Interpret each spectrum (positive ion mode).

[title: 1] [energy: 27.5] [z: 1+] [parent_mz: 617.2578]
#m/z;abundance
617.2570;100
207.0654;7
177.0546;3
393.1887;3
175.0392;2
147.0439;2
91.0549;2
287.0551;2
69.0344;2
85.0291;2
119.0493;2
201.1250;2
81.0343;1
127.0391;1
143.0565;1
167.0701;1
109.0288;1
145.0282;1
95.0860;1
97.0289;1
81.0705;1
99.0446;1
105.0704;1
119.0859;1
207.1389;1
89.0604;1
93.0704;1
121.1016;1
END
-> Ion C30H42NaO12+, likely [M+Na]+ of C30H42O12; structure open.
Fragment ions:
- 69.0344 C4H5O+
- 81.0343 C5H5O+
- 81.0705 C6H9+
- 85.0291 C4H5O2+
- 89.0604 C4H9O2+
- 91.0549 C7H7+
- 93.0704 C7H9+
- 95.0860 C7H11+
- 97.0289 C5H5O2+
- 99.0446 C5H7O2+
- 105.0704 C8H9+
- 109.0288 C6H5O2+
- 119.0493 C8H7O+
- 119.0859 C9H11+
- 121.1016 C9H13+
- 127.0391 C6H7O3+
- 145.0282 C9H5O2+
- 147.0439 C9H7O2+
- 167.0701 C9H11O3+
- 175.0392 C10H7O3+
- 177.0546 C10H9O3+
- 201.1250 C12H18NaO+
- 207.0654 C11H11O4+
- 207.1389 C13H19O2+
- 287.0551 C15H11O6+
- 393.1887 C19H30NaO7+
- 617.2570 C30H42NaO12+ precursor

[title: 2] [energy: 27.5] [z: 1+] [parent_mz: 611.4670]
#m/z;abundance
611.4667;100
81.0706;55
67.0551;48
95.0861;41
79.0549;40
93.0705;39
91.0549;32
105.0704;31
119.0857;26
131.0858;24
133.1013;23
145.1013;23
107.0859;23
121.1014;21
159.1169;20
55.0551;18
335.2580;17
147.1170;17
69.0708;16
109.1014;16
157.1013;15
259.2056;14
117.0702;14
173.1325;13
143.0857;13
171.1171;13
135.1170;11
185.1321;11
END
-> The ion is C39H63O5+.
Fragment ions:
- 55.0551 C4H7+
- 67.0551 C5H7+
- 69.0708 C5H9+
- 79.0549 C6H7+
- 81.0706 C6H9+
- 91.0549 C7H7+
- 93.0705 C7H9+
- 95.0861 C7H11+
- 105.0704 C8H9+
- 107.0859 C8H11+
- 109.1014 C8H13+
- 117.0702 C9H9+
- 119.0857 C9H11+
- 121.1014 C9H13+
- 131.0858 C10H11+
- 133.1013 C10H13+
- 135.1170 C10H15+
- 143.0857 C11H11+
- 145.1013 C11H13+
- 147.1170 C11H15+
- 157.1013 C12H13+
- 159.1169 C12H15+
- 171.1171 C13H15+
- 173.1325 C13H17+
- 185.1321 C14H17+
- 259.2056 C18H27O+
- 335.2580 C21H35O3+
- 611.4667 C39H63O5+ precursor

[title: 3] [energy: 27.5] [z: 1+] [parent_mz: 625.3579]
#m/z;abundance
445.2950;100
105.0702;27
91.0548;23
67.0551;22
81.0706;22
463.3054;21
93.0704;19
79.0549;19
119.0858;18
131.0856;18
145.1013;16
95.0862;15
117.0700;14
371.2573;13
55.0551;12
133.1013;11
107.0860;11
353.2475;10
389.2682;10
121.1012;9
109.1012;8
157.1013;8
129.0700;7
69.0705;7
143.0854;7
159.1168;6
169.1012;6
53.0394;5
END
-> The ion is C33H53O11+.
Fragment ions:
- 53.0394 C4H5+
- 55.0551 C4H7+
- 67.0551 C5H7+
- 69.0705 C5H9+
- 79.0549 C6H7+
- 81.0706 C6H9+
- 91.0548 C7H7+
- 93.0704 C7H9+
- 95.0862 C7H11+
- 105.0702 C8H9+
- 107.0860 C8H11+
- 109.1012 C8H13+
- 117.0700 C9H9+
- 119.0858 C9H11+
- 121.1012 C9H13+
- 129.0700 C10H9+
- 131.0856 C10H11+
- 133.1013 C10H13+
- 143.0854 C11H11+
- 145.1013 C11H13+
- 157.1013 C12H13+
- 159.1168 C12H15+
- 169.1012 C13H13+
- 353.2475 C24H33O2+
- 371.2573 C24H35O3+
- 389.2682 C24H37O4+
- 445.2950 C27H41O5+
- 463.3054 C27H43O6+

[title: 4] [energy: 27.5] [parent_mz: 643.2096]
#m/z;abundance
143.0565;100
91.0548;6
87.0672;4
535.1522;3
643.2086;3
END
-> No confident match or formula.

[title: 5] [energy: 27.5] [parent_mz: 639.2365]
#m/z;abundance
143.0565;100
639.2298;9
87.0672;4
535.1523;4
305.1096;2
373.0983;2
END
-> Unassigned.

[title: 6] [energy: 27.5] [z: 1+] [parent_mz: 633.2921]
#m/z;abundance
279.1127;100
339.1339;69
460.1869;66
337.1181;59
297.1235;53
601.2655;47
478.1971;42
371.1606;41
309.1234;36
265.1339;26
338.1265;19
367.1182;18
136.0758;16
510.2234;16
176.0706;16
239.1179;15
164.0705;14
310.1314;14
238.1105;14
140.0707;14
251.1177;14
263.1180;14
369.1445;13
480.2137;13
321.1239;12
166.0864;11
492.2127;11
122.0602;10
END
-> Ion C34H41N4O8+, likely [M+H]+ of C34H40N4O8; structure open.
Fragment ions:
- 122.0602 C7H8NO+
- 136.0758 C8H10NO+
- 140.0707 C7H10NO2+
- 164.0705 C9H10NO2+
- 166.0864 C9H12NO2+
- 176.0706 C10H10NO2+
- 238.1105 C15H14N2O+•
- 239.1179 C15H15N2O+
- 251.1177 C16H15N2O+
- 263.1180 C17H15N2O+
- 265.1339 C17H17N2O+
- 279.1127 C17H15N2O2+
- 297.1235 C17H17N2O3+
- 309.1234 C18H17N2O3+
- 310.1314 C18H18N2O3+•
- 321.1239 C19H17N2O3+
- 337.1181 C19H17N2O4+
- 338.1265 C19H18N2O4+•
- 339.1339 C19H19N2O4+
- 369.1445 C20H21N2O5+
- 371.1606 C20H23N2O5+
- 460.1869 C26H26N3O5+
- 478.1971 C26H28N3O6+
- 480.2137 C26H30N3O6+
- 492.2127 C27H30N3O6+
- 510.2234 C27H32N3O7+
- 601.2655 C33H37N4O7+ (CH4O lost)
Possible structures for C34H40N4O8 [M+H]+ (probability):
- C=CC1=C(C)C(Cc2[nH]c(C3c4[nH]c(CC5NC(=O)C(C)=C5CCO)c(C)c4C(=O)C3C(=O)OC)c(CCC(=O)O)c2C)NC1=O, p=0.45
- COC(=O)C1C(=O)c2c([nH]c(Cc3[nH]c(C=O)c(C)c3CCO)c2C)C1c1[nH]c(CC2NC(=O)C(C)=C2C)c(C)c1CCC(=O)O (in silico), p=0.03
- something else, p=0.52

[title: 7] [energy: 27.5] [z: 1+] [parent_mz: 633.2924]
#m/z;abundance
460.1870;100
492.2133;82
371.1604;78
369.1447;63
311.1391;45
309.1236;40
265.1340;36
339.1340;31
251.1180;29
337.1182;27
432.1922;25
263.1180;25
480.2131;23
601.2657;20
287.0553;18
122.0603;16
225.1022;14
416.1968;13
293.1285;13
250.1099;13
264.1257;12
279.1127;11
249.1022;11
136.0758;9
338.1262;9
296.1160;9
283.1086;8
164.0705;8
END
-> Ion C34H41N4O8+, likely [M+H]+ of C34H40N4O8; structure open.
Fragment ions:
- 122.0603 C7H8NO+
- 136.0758 C8H10NO+
- 164.0705 C9H10NO2+
- 225.1022 C14H13N2O+
- 249.1022 C16H13N2O+
- 250.1099 C16H14N2O+•
- 251.1180 C16H15N2O+
- 263.1180 C17H15N2O+
- 264.1257 C17H16N2O+•
- 265.1340 C17H17N2O+
- 279.1127 C17H15N2O2+
- 283.1086 C16H15N2O3+
- 287.0553 C15H11O6+
- 293.1285 C18H17N2O2+
- 309.1236 C18H17N2O3+
- 311.1391 C18H19N2O3+
- 337.1182 C19H17N2O4+
- 339.1340 C19H19N2O4+
- 369.1447 C20H21N2O5+
- 371.1604 C20H23N2O5+
- 416.1968 C25H26N3O3+
- 432.1922 C25H26N3O4+
- 460.1870 C26H26N3O5+
- 480.2131 C26H30N3O6+
- 492.2133 C27H30N3O6+
- 601.2657 C33H37N4O7+ (CH4O lost)

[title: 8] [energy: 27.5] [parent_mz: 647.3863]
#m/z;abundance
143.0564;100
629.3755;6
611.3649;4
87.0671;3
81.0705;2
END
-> Unknown.

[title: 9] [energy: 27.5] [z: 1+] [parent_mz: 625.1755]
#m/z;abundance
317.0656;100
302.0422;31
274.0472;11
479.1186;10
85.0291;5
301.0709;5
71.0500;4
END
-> The ion is C28H33O16+.
Fragment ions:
- 71.0500 C4H7O+
- 85.0291 C4H5O2+
- 274.0472 C14H10O6+•
- 301.0709 C16H13O6+
- 302.0422 C15H10O7+•
- 317.0656 C16H13O7+
- 479.1186 C22H23O12+

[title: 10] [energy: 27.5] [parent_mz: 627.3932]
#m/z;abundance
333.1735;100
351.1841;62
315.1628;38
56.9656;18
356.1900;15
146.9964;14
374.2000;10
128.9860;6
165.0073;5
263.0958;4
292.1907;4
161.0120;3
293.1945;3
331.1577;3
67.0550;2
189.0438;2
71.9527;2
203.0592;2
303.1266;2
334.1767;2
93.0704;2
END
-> No annotation.

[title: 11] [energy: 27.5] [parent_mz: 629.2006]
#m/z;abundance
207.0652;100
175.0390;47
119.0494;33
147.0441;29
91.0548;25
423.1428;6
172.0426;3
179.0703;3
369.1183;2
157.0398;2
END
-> Not annotated.

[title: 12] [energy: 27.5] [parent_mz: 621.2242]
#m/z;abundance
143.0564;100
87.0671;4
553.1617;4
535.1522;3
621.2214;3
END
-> Unassigned.

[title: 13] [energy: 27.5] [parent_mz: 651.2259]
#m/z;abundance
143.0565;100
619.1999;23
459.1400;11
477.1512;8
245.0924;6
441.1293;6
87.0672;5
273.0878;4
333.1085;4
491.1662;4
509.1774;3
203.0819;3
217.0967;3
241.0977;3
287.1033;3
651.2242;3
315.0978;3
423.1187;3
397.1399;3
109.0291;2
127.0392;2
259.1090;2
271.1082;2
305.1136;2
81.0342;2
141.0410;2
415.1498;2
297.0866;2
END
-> Unknown.

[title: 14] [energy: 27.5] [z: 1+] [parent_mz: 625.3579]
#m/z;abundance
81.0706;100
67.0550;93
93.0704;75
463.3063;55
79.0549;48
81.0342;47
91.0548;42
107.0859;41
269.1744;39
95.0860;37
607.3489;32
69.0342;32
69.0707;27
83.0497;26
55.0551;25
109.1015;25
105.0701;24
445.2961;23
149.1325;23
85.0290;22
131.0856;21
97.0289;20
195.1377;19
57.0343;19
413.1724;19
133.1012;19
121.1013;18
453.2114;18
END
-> The ion is C33H53O11+.
Fragment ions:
- 55.0551 C4H7+
- 57.0343 C3H5O+
- 67.0550 C5H7+
- 69.0342 C4H5O+
- 69.0707 C5H9+
- 79.0549 C6H7+
- 81.0342 C5H5O+
- 81.0706 C6H9+
- 83.0497 C5H7O+
- 85.0290 C4H5O2+
- 91.0548 C7H7+
- 93.0704 C7H9+
- 95.0860 C7H11+
- 97.0289 C5H5O2+
- 105.0701 C8H9+
- 107.0859 C8H11+
- 109.1015 C8H13+
- 121.1013 C9H13+
- 131.0856 C10H11+
- 133.1012 C10H13+
- 149.1325 C11H17+
- 195.1377 C12H19O2+
- 269.1744 C15H25O4+
- 445.2961 C27H41O5+
- 453.2114 C23H33O9+
- 463.3063 C27H43O6+
- 607.3489 C33H51O10+ (H2O lost)

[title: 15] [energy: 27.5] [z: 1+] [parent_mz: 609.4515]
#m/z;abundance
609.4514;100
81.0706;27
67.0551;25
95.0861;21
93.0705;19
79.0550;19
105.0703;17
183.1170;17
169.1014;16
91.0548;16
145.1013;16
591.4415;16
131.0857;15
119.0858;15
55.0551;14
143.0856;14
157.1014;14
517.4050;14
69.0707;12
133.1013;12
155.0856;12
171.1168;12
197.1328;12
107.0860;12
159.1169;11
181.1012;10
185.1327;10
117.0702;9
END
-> The ion is C39H61O5+.
Fragment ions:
- 55.0551 C4H7+
- 67.0551 C5H7+
- 69.0707 C5H9+
- 79.0550 C6H7+
- 81.0706 C6H9+
- 91.0548 C7H7+
- 93.0705 C7H9+
- 95.0861 C7H11+
- 105.0703 C8H9+
- 107.0860 C8H11+
- 117.0702 C9H9+
- 119.0858 C9H11+
- 131.0857 C10H11+
- 133.1013 C10H13+
- 143.0856 C11H11+
- 145.1013 C11H13+
- 155.0856 C12H11+
- 157.1014 C12H13+
- 159.1169 C12H15+
- 169.1014 C13H13+
- 171.1168 C13H15+
- 181.1012 C14H13+
- 183.1170 C14H15+
- 185.1327 C14H17+
- 197.1328 C15H17+
- 517.4050 C36H53O2+ (C3H8O3 lost)
- 591.4415 C39H59O4+ (H2O lost)
- 609.4514 C39H61O5+ precursor

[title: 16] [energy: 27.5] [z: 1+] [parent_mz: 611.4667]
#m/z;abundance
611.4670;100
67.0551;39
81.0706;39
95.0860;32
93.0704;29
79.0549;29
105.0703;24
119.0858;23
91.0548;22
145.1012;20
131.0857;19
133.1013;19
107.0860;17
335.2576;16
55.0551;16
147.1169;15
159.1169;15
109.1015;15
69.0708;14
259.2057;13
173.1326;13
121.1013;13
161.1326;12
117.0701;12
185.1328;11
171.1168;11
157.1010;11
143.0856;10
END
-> The ion is C39H63O5+.
Fragment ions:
- 55.0551 C4H7+
- 67.0551 C5H7+
- 69.0708 C5H9+
- 79.0549 C6H7+
- 81.0706 C6H9+
- 91.0548 C7H7+
- 93.0704 C7H9+
- 95.0860 C7H11+
- 105.0703 C8H9+
- 107.0860 C8H11+
- 109.1015 C8H13+
- 117.0701 C9H9+
- 119.0858 C9H11+
- 121.1013 C9H13+
- 131.0857 C10H11+
- 133.1013 C10H13+
- 143.0856 C11H11+
- 145.1012 C11H13+
- 147.1169 C11H15+
- 157.1010 C12H13+
- 159.1169 C12H15+
- 161.1326 C12H17+
- 171.1168 C13H15+
- 173.1326 C13H17+
- 185.1328 C14H17+
- 259.2057 C18H27O+
- 335.2576 C21H35O3+
- 611.4670 C39H63O5+ precursor

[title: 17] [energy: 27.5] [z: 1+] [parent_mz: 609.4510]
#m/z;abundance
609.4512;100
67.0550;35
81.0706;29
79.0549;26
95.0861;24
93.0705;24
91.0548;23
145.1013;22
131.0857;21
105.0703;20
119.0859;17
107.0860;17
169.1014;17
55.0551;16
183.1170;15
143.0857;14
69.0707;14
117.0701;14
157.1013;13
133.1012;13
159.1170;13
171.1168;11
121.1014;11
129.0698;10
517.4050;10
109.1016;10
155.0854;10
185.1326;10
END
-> The ion is C39H61O5+.
Fragment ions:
- 55.0551 C4H7+
- 67.0550 C5H7+
- 69.0707 C5H9+
- 79.0549 C6H7+
- 81.0706 C6H9+
- 91.0548 C7H7+
- 93.0705 C7H9+
- 95.0861 C7H11+
- 105.0703 C8H9+
- 107.0860 C8H11+
- 109.1016 C8H13+
- 117.0701 C9H9+
- 119.0859 C9H11+
- 121.1014 C9H13+
- 129.0698 C10H9+
- 131.0857 C10H11+
- 133.1012 C10H13+
- 143.0857 C11H11+
- 145.1013 C11H13+
- 155.0854 C12H11+
- 157.1013 C12H13+
- 159.1170 C12H15+
- 169.1014 C13H13+
- 171.1168 C13H15+
- 183.1170 C14H15+
- 185.1326 C14H17+
- 517.4050 C36H53O2+ (C3H8O3 lost)
- 609.4512 C39H61O5+ precursor

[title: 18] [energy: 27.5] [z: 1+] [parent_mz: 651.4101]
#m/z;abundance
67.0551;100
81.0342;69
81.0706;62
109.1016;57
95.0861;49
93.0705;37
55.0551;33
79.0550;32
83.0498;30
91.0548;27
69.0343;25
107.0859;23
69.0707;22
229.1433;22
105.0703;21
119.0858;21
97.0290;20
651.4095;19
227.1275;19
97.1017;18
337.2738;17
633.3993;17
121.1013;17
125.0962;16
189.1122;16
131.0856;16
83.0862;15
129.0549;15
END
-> The ion is C36H59O10+.
Fragment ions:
- 55.0551 C4H7+
- 67.0551 C5H7+
- 69.0343 C4H5O+
- 69.0707 C5H9+
- 79.0550 C6H7+
- 81.0342 C5H5O+
- 81.0706 C6H9+
- 83.0498 C5H7O+
- 83.0862 C6H11+
- 91.0548 C7H7+
- 93.0705 C7H9+
- 95.0861 C7H11+
- 97.0290 C5H5O2+
- 97.1017 C7H13+
- 105.0703 C8H9+
- 107.0859 C8H11+
- 109.1016 C8H13+
- 119.0858 C9H11+
- 121.1013 C9H13+
- 125.0962 C8H13O+
- 129.0549 C6H9O3+
- 131.0856 C10H11+
- 189.1122 C9H17O4+
- 227.1275 C12H19O4+
- 229.1433 C12H21O4+
- 337.2738 C21H37O3+
- 633.3993 C36H57O9+ (H2O lost)
- 651.4095 C36H59O10+ precursor

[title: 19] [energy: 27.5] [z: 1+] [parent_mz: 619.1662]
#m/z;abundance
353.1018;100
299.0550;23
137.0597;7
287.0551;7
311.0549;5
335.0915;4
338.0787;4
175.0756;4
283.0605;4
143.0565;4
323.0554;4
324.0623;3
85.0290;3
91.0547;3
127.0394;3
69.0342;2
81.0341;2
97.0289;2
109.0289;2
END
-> Ion C29H31O15+, likely [M+H]+ of C29H30O15; structure open.
Fragment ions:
- 137.0597 C8H9O2+
- 287.0551 C15H11O6+
- 299.0550 C16H11O6+
- 311.0549 C17H11O6+
- 335.0915 C20H15O5+
- 353.1018 C20H17O6+

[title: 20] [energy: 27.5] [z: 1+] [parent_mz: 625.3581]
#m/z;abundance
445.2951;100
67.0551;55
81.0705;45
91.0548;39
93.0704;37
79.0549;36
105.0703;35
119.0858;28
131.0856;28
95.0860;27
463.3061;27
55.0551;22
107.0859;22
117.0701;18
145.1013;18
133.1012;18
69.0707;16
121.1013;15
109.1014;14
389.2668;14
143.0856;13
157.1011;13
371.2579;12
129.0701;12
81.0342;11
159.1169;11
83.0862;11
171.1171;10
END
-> The ion is C33H53O11+.
Fragment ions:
- 55.0551 C4H7+
- 67.0551 C5H7+
- 69.0707 C5H9+
- 79.0549 C6H7+
- 81.0342 C5H5O+
- 81.0705 C6H9+
- 83.0862 C6H11+
- 91.0548 C7H7+
- 93.0704 C7H9+
- 95.0860 C7H11+
- 105.0703 C8H9+
- 107.0859 C8H11+
- 109.1014 C8H13+
- 117.0701 C9H9+
- 119.0858 C9H11+
- 121.1013 C9H13+
- 129.0701 C10H9+
- 131.0856 C10H11+
- 133.1012 C10H13+
- 143.0856 C11H11+
- 145.1013 C11H13+
- 157.1011 C12H13+
- 159.1169 C12H15+
- 171.1171 C13H15+
- 371.2579 C24H35O3+
- 445.2951 C27H41O5+
- 463.3061 C27H43O6+

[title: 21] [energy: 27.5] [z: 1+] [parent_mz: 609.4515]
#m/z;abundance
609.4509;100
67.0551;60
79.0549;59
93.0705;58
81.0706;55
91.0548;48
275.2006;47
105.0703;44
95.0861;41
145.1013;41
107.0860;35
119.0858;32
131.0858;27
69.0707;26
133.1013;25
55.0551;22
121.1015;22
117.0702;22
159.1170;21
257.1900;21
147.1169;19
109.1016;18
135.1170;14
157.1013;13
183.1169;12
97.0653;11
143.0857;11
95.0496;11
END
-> The ion is C39H61O5+.
Fragment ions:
- 55.0551 C4H7+
- 67.0551 C5H7+
- 69.0707 C5H9+
- 79.0549 C6H7+
- 81.0706 C6H9+
- 91.0548 C7H7+
- 93.0705 C7H9+
- 95.0496 C6H7O+
- 95.0861 C7H11+
- 97.0653 C6H9O+
- 105.0703 C8H9+
- 107.0860 C8H11+
- 109.1016 C8H13+
- 117.0702 C9H9+
- 119.0858 C9H11+
- 121.1015 C9H13+
- 131.0858 C10H11+
- 133.1013 C10H13+
- 135.1170 C10H15+
- 143.0857 C11H11+
- 145.1013 C11H13+
- 147.1169 C11H15+
- 157.1013 C12H13+
- 159.1170 C12H15+
- 183.1169 C14H15+
- 257.1900 C18H25O+
- 275.2006 C18H27O2+
- 609.4509 C39H61O5+ precursor

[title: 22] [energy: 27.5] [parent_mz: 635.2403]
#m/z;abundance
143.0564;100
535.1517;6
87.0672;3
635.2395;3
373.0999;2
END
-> No annotation.

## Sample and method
Source given for the study: Wisteria sinensis
Acquired on: Q Exactive
Dataset: Reference metabolome of Wisteria sinensis, several tissues, redundant spectra removed
